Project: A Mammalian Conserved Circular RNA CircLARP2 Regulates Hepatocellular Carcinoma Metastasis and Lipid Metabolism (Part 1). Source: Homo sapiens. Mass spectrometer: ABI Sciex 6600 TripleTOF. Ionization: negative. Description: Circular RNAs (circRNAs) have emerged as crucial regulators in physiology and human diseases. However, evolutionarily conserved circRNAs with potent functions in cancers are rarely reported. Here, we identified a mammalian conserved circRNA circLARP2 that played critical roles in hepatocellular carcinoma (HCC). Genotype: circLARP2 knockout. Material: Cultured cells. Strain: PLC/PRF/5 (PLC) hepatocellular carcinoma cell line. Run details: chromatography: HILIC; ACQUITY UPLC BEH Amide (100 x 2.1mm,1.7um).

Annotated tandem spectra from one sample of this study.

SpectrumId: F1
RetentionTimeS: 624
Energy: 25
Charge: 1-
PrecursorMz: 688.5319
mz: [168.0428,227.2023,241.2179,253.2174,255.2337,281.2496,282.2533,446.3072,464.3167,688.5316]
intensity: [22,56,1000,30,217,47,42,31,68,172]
label: [null,"C14H27O2-","C15H29O2-",null,"C16H31O2-","C18H33O2-",null,null,"C23H47NO6P-","precursor"]
Call: Composition C38H75NO7P-; not identified further. Class: Glycerophospholipids. (p = 0.99)

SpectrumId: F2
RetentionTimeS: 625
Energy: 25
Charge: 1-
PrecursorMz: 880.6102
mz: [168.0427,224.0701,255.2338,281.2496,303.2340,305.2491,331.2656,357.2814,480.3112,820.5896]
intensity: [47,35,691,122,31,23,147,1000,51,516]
label: ["C4H11NO4P-",null,"C16H31O2-","C18H33O2-",null,null,"C22H35O2-","C24H37O2-","C23H47NO7P-","C47H83NO8P- (loss of C2H4O2)"]
Call: Head-group and chain ions give phosphatidylcholine: PC 16:0_24:5, C48H86NO8P, [M+HCOO]-.

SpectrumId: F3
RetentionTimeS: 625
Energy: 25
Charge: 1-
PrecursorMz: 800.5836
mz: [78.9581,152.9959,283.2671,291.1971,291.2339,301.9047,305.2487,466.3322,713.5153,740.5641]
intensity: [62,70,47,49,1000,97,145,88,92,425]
label: [null,"C3H6O5P-",null,"C18H27O3-","C19H31O2-",null,"C20H33O2-","C23H49NO6P-","C40H74O8P- (loss of C4H9NO)","C42H79NO7P- (loss of C2H4O2)"]
Call: Composition C44H83NO9P-; not identified further. Class: Glycerophospholipids. (p = 0.98)

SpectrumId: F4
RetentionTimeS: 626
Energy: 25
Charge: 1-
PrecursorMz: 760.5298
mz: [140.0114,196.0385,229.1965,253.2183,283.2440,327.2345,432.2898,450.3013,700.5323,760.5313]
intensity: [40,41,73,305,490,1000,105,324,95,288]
label: ["C2H7NO4P-","C5H11NO5P-","C17H25-","C16H29O2-","C21H31-","C22H31O2-","C22H43NO5P-","C22H45NO6P-",null,"precursor"]
Call: Ion C44H75NO7P-, likely [M-H]- of C44H76NO7P; structure open. Class: Glycerophospholipids. (p = 0.97)

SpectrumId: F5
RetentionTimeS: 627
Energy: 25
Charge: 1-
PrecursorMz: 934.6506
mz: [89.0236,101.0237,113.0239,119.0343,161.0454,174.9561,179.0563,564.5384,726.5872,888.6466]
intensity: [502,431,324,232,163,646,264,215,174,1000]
label: [null,null,"C5H5O3-",null,"C6H9O5-",null,"C6H11O6-","C36H70NO3-",null,"C48H90NO13- (loss of CH2O2)"]
Call: Composition C49H92NO15-; not identified further. Class: Sphingolipids. (p = 0.96)

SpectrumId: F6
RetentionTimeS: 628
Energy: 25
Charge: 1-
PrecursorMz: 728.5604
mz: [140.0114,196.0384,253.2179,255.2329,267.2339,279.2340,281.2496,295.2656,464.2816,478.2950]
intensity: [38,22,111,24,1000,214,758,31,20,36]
label: [null,null,"C16H29O2-",null,"C17H31O2-","C18H31O2-","C18H33O2-",null,null,null]
Call: Ion C41H79NO7P-, likely [M-H]- of C41H80NO7P; structure open. Class: Glycerophospholipids. (p = 0.96)

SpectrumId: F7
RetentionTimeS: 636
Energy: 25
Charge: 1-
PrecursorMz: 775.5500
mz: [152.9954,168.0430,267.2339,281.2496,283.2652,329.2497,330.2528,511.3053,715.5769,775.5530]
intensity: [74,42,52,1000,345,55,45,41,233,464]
label: ["C3H6O5P-",null,"C17H31O2-","C18H33O2-","C18H35O2-","C22H33O2-",null,"C24H48O9P-",null,"precursor"]
Call: Fragments are those of a phosphatidylglycerol (or its isomer BMP). Mass fits PG 18:0_18:1, C42H81O10P, as [M-H]-.

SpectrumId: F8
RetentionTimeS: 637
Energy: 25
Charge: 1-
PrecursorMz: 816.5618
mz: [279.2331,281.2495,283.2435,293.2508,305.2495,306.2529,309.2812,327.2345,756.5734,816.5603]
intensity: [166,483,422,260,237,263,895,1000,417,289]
label: ["C18H31O2-","C18H33O2-","C21H31-",null,"C20H33O2-",null,"C20H37O2-","C22H31O2-",null,"precursor"]
Call: Ion C47H79NO8P-, likely [M-H]- of C47H80NO8P; structure open. Class: Glycerophospholipids. (p = 0.92)

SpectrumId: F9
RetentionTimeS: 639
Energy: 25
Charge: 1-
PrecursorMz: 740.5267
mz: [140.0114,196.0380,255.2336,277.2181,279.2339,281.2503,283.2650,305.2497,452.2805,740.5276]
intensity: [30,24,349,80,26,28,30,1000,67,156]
label: [null,null,"C16H31O2-","C18H29O2-",null,null,null,"C20H33O2-","C21H43NO7P-","precursor"]
Call: Head-group and chain ions give phosphatidylethanolamine: PE 16:0_20:3, C41H76NO8P, [M-H]-.

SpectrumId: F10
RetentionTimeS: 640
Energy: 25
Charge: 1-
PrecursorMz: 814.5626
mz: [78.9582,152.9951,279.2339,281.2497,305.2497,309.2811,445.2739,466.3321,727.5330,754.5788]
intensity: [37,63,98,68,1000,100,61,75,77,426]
label: [null,null,"C18H31O2-","C18H33O2-","C20H33O2-","C20H37O2-","C23H42O6P-","C23H49NO6P-",null,null]
Call: [M-H]- of PS 38:2, C44H82NO10P. (p = 0.90)

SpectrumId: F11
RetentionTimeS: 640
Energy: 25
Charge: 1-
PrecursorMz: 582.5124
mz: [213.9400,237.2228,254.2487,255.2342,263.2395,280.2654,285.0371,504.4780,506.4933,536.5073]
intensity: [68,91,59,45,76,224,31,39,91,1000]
label: [null,"C16H29O-",null,"C16H31O2-","C18H31O-","C18H34NO-",null,null,null,"C34H66NO3- (loss of CH2O2)"]
Call: Composition C35H68NO5-; not identified further. (p = 1.00)

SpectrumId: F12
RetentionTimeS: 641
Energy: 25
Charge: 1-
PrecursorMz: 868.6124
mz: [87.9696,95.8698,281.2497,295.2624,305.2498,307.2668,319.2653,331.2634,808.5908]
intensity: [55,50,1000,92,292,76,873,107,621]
label: [null,null,"C18H33O2-",null,"C20H33O2-",null,"C21H35O2-",null,"C46H83NO8P- (loss of C2H4O2)"]
Call: phosphatidylcholine; PC 18:1_21:3; C47H86NO8P; [M+HCOO]-.
